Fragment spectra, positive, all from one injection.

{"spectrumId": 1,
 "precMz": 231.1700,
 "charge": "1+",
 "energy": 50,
 "ms2": [[55.0541, 156, "C4H7+"], [69.0698, 62], [70.0650, 48, "C4H8N+"], [72.0807, 999, "C4H10N+"], [86.0963, 805, "C5H12N+"]]}
Interpretation: [M+H]+ of ValylIsoleucine (C11H22N2O3); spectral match. C(=O)(NC(C(=O)O)C(C)CC)C(N)C(C)C Isomers are not excluded. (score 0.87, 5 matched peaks). Observed at 327 s.

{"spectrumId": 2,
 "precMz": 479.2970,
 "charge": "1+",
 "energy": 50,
 "ms2": [[70.0650, 324, "C4H8N+"], [83.0602, 50, "C4H7N2+"], [86.0963, 53, "C5H12N+"], [95.0603, 143, "C5H7N2+"], [110.0712, 999, "C5H8N3+"], [138.0662, 41, "C6H8N3O+"], [178.1338, 321, "C10H16N3+"], [223.1553, 419, "C11H19N4O+"], [229.1547, 118, "C11H21N2O3+"], [251.1502, 199, "C12H19N4O2+"]]}
Interpretation: Ion formula C23H39N6O5+; adduct and structure open. Likely class: Polypeptides. (p = 1.00). Observed at 327 s.

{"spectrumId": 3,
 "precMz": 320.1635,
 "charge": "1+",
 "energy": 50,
 "ms2": [[56.0495, 160, "C3H6N+"], [60.0442, 440, "C2H6NO+"], [61.0106, 206, "C2H5S+"], [72.0807, 999, "C4H10N+"], [73.0838, 270], [86.0963, 508, "C5H12N+"], [159.1126, 418, "C7H15N2O2+"], [160.1161, 300, "C8H18NS+"], [161.1174, 295, "C8H17O3+"], [172.1149, 191, "C9H18NS+"]]}
Interpretation: Likely formula C13H25N3O4S ([M+H]+, ion C13H26N3O4S+). Likely class: Carboxylic acids and derivatives. (p = 0.98). Observed at 327 s.

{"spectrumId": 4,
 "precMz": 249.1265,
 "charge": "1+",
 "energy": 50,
 "ms2": [[55.0541, 155, "C4H7+"], [56.0494, 46, "C3H6N+"], [70.0651, 36, "C4H8N+"], [72.0807, 999, "C4H10N+ valine immonium"], [104.0528, 53, "C4H10NS+"], [133.0318, 37, "C5H9O2S+ from *C(CCSC)C(=O)O"], [150.0582, 83, "C5H12NO2S+ from *NC(CCSC)C(=O)O"]]}
Interpretation: Level 2: C10H20N2O3S | [M+H]+ | CSCCC(NC(=O)C(N)C(C)C)C(=O)O Regioisomers cannot be ruled out by MS2. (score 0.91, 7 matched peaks). Observed at 328 s.

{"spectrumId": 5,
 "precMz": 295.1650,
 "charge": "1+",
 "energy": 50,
 "ms2": [[69.0699, 37], [86.0963, 999, "C5H12N+"], [95.0603, 70, "C5H7N2+"], [110.0713, 77], [112.1120, 68, "C7H14N+"], [119.0495, 44, "C8H7O+"], [136.0756, 182, "C8H10NO+"], [138.1023, 78], [165.0548, 62, "C9H9O3+"], [182.0793, 61]]}
Interpretation: [M+H]+ of C15H22N2O4: H-Leu-Tyr-OH, CC(C)CC(N)C(=O)NC(Cc1ccc(O)cc1)C(=O)O, or an isomer much like it. (p = 0.90). Observed at 328 s.
Ranked candidates for C15H22N2O4 [M+H]+: H-Leu-Tyr-OH, CC(C)CC(N)C(=O)NC(Cc1ccc(O)cc1)C(=O)O 0.29; Ile-Tyr, CCC(C)C(N)C(=O)NC(Cc1ccc(O)cc1)C(=O)O 0.14; none of these 0.57

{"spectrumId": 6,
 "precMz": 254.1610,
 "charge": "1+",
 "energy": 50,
 "ms2": [[70.0650, 387, "C4H8N+"], [97.0759, 66, "C5H9N2+"], [98.0599, 315, "C5H8NO+"], [122.0961, 56, "C8H12N+"], [125.0708, 295, "C6H9N2O+"], [166.1341, 73, "C9H16N3+ (loss of C2H4N2O2)"], [167.1178, 490, "C9H15N2O+ (loss of C2H5N3O)"], [194.1287, 398, "C10H16N3O+ (loss of CH4N2O)"], [195.1126, 999, "C10H15N2O2+ (loss of CH5N3)"], [254.1611, 403, "precursor"]]}
Interpretation: Ion formula C11H20N5O2+; adduct and structure open. (p = 1.00). Observed at 328 s.

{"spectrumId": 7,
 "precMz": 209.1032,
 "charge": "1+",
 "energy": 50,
 "ms2": [[70.0650, 950, "C4H8N+"], [82.0525, 118], [84.0806, 425, "C5H10N+"], [110.0711, 378, "C5H8N3+ (loss of C4H5NO2)"], [112.0756, 77], [125.0708, 999, "C6H9N2O+ (loss of C3H4N2O)"], [136.0868, 133, "C7H10N3+ (loss of C2H3NO2)"], [154.0735, 315, "C7H10N2O2+•"], [181.1333, 135], [209.1032, 134, "precursor"]]}
Interpretation: Ion formula C9H13N4O2+; adduct and structure open. (p = 0.99). Observed at 328 s.

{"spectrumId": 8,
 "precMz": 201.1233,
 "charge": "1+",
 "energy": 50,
 "ms2": [[56.0496, 46, "C3H6N+"], [60.0443, 517, "C2H6NO+"], [70.0650, 39], [72.0807, 134, "C4H10N+"], [74.0601, 81, "C3H8NO+"], [84.0444, 49, "C4H6NO+"], [86.0963, 999, "C5H12N+"], [87.0552, 97, "C3H7N2O+"], [128.1068, 115, "C7H14NO+ (loss of C2H3NO2)"], [173.1282, 188, "C8H17N2O2+ (loss of CO)"]]}
Interpretation: Ion formula C9H17N2O3+; adduct and structure open. (p = 1.00). Observed at 328 s.
Ranked candidates for C9H16N2O3 [M+H]+: Cyclo-(Ile-Ser), CCC(C)C1NC(=O)C(CO)NC1=O 0.06; CC(C)CC1N=C(O)C(CO)N=C1O 0.04; none of these 0.90

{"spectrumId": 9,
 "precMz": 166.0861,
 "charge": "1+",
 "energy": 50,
 "ms2": [[103.0541, 127, "C8H7+ (loss of CH5NO2)"], [120.0806, 999, "C8H10N+ (loss of CH2O2)"]]}
Interpretation: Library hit: Phenylalanine; C9H11NO2; [M+H]+; NC(Cc1ccccc1)C(=O)O. Observed at 329 s.

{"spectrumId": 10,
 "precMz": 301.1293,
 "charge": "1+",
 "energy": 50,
 "ms2": [[72.0807, 55, "C4H10N+"], [82.0525, 157], [83.0603, 99, "C4H7N2+"], [91.0545, 60, "C7H7+"], [110.0712, 999, "C5H8N3+"], [136.0756, 214, "C8H10NO+"], [166.0613, 67, "C7H8N3O2+"], [228.1131, 200, "C13H14N3O+ (loss of C2H3NO2)"], [273.1340, 107, "C14H17N4O2+ (loss of CO)"], [301.1297, 310, "precursor"]]}
Interpretation: Likely formula C15H16N4O3 ([M+H]+, ion C15H17N4O3+). (p = 0.92). Observed at 329 s.
Ranked candidates: O=C1NC(Cc2cnc[nH]2)C(=O)NC1Cc1ccc(O)cc1 as [M+H]+ (in silico) 0.19; YH dipeptide, NC(Cc1ccc(O)cc1)C(=O)NC(Cc1cnc[nH]1)C(=O)O as [M+H-H2O]+ 0.05; none of these 0.76

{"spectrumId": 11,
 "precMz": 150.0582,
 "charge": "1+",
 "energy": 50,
 "ms2": [[56.0494, 999, "C3H6N+ (loss of C2H6O2S)"], [61.0106, 702, "C2H5S+ (loss of C3H7NO2)"], [74.0238, 90, "C2H4NO2+ (loss of C3H8S)"], [74.0600, 42, "C3H8NO+ (loss of C2H4OS)"], [87.0264, 100, "C4H7S+ (loss of CH5NO2)"], [102.0549, 146, "C4H8NO2+ (loss of CH4S)"], [104.0527, 345, "C4H10NS+ (loss of CH2O2)"], [133.0317, 168, "C5H9O2S+ (loss of NH3)"]]}
Interpretation: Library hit: Methionine; C5H11NO2S; [M+H]+; CSCCC(N)C(=O)O. Regioisomers cannot be ruled out by MS2. Observed at 329 s.

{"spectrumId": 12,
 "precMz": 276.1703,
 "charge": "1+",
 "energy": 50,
 "ms2": [[84.0806, 999, "C5H10N+"], [85.0839, 237], [91.0541, 608, "C7H7+"], [112.0756, 137, "C6H10NO+"], [120.0806, 441, "C8H10N+"], [175.0861, 283, "C10H11N2O+"], [186.1280, 94, "C13H16N+ (loss of C2H6N2O2)"], [231.1498, 172, "C14H19N2O+ (loss of CH3NO)"], [259.1440, 561, "C15H19N2O2+ (loss of NH3)"], [276.1710, 79, "precursor"]]}
Interpretation: Likely formula C15H21N3O2 ([M+H]+, ion C15H22N3O2+). (p = 0.96). Observed at 329 s.
Ranked candidates for C15H21N3O2 [M+H]+: 3-(4-aminobutyl)-6-benzylpiperazine-2,5-dione, NCCCCC1NC(=O)C(Cc2ccccc2)NC1=O 0.17; CC(C)(N)CC1NC(=O)C(Cc2ccccc2)NC1=O (in silico) 0.05; none of these 0.78

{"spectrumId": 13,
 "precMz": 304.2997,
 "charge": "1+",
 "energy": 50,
 "ms2": [[58.0650, 408, "C3H8N+"], [70.0651, 35], [72.0806, 182, "C4H10N+"], [84.0805, 41, "C5H10N+"], [91.0541, 999, "C7H7+"], [146.0603, 56], [188.0708, 94], [212.2373, 246, "C14H30N+ (loss of C7H8)"], [245.1285, 45], [304.3001, 341, "precursor"]]}
Interpretation: Ion formula C21H38N+; adduct and structure open. (p = 1.00). Observed at 329 s.

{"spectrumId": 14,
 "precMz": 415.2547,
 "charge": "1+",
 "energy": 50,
 "ms2": [[70.0650, 999, "C4H8N+"], [72.0807, 403, "C4H10N+"], [74.0600, 121, "C3H8NO+"], [153.1021, 33], [169.1334, 182, "C9H17N2O+"], [171.1127, 174, "C8H15N2O2+"], [197.1283, 92, "C10H17N2O2+"], [199.1077, 104, "C9H15N2O3+"], [217.1545, 34], [314.2071, 51, "C15H28N3O4+"]]}
Interpretation: Likely formula C19H34N4O6 ([M+H]+, ion C19H35N4O6+). (p = 1.00). Observed at 329 s.
Ranked candidates for C19H34N4O6 [M+H]+: CC(C)C(NC(=O)C(NC(=O)C1CCCN1C(=O)C(N)C(C)O)C(C)C)C(=O)O (in silico) 0.21; none of these 0.79

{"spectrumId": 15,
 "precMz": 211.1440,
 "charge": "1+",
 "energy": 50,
 "ms2": [[70.0650, 444, "C4H8N+"], [72.0807, 999, "C4H10N+"], [84.0807, 740, "C5H10N+"], [85.0395, 421, "C3H5N2O+"], [98.0600, 327, "C5H8NO+"], [99.0916, 722, "C5H11N2+"], [112.0756, 337, "C6H10NO+ (loss of C5H9NO)"], [127.0866, 899, "C6H11N2O+ (loss of C5H8O)"], [183.1494, 457, "C10H19N2O+ (loss of CO)"], [211.1443, 897, "precursor"]]}
Interpretation: Ion formula C11H19N2O2+; adduct and structure open. (p = 1.00). Observed at 330 s.

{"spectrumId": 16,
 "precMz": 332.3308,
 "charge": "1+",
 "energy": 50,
 "ms2": [[58.0651, 382, "C3H8N+"], [72.0807, 70, "C4H10N+"], [74.0600, 61], [86.0964, 321, "C5H12N+"], [91.0542, 999, "C7H7+"], [187.1442, 34], [219.1344, 30], [240.2685, 222, "C16H34N+ (loss of C7H8)"], [332.3311, 407, "precursor"]]}
Interpretation: Ion formula C23H42N+; adduct and structure open. (p = 1.00). Observed at 330 s.

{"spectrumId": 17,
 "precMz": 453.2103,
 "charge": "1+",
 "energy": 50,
 "ms2": [[110.0705, 286, "C5H8N3+"], [354.1377, 324], [409.1839, 713, "C17H30KN4O5+ (loss of C2H4O)"], [453.2131, 999, "precursor"]]}
Interpretation: Likely formula C19H34N4O6 ([M+K]+, ion C19H34KN4O6+). Likely class: Polypeptides. Another ion of the same compound would help confirm this. (p = 0.91). Observed at 330 s.

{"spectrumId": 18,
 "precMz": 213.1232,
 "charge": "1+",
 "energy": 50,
 "ms2": [[58.0650, 50, "C3H8N+"], [70.0650, 999, "C4H8N+"], [72.0806, 91, "C4H10N+"], [86.0962, 98, "C5H12N+"], [116.0705, 111, "C5H10NO2+ (loss of C5H7NO)"], [121.0756, 114, "C7H9N2+ (loss of C3H8O3)"], [135.0918, 133, "C8H11N2+ (loss of C2H6O3)"], [177.1019, 65, "C10H13N2O+ (loss of 2 H2O)"], [195.1141, 63], [213.1234, 247, "precursor"]]}
Interpretation: Ion formula C10H17N2O3+; adduct and structure open. May be an in-source fragment. (p = 1.00). Observed at 330 s.

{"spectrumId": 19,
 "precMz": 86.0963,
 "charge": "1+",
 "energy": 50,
 "ms2": [[41.0385, 231, "C3H5+ (loss of C2H7N)"], [43.0541, 45, "C3H7+ (loss of C2H5N)"], [44.0494, 870, "C2H6N+ (loss of C3H6)"], [57.0572, 125], [58.0650, 54, "C3H8N+ (loss of C2H4)"], [69.0698, 664, "C5H9+ (loss of NH3)"], [86.0963, 999, "precursor"]]}
Interpretation: Ion formula C5H12N+; adduct and structure open. (p = 1.00). Observed at 330 s.

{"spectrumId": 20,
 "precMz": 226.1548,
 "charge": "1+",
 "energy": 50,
 "ms2": [[70.0650, 363, "C4H8N+"], [84.0806, 236, "C5H10N+"], [112.0758, 35], [125.0708, 530, "C6H9N2O+"], [154.0736, 135, "C7H10N2O2+•"], [181.1337, 91, "C10H17N2O+ (loss of CH3NO)"], [209.1283, 999, "C11H17N2O2+ (loss of NH3)"], [226.1550, 219, "precursor"]]}
Interpretation: Ion formula C11H20N3O2+; adduct and structure open. (p = 0.99). Observed at 330 s.

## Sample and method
Organism or sample type: Escherichia coli
Mass spectrometer: Thermo Orbitrap Exploris 240
Treatment: untreated growth control
Time: 2 h
Material: culture supernatant
Strain: clinical isolate
Run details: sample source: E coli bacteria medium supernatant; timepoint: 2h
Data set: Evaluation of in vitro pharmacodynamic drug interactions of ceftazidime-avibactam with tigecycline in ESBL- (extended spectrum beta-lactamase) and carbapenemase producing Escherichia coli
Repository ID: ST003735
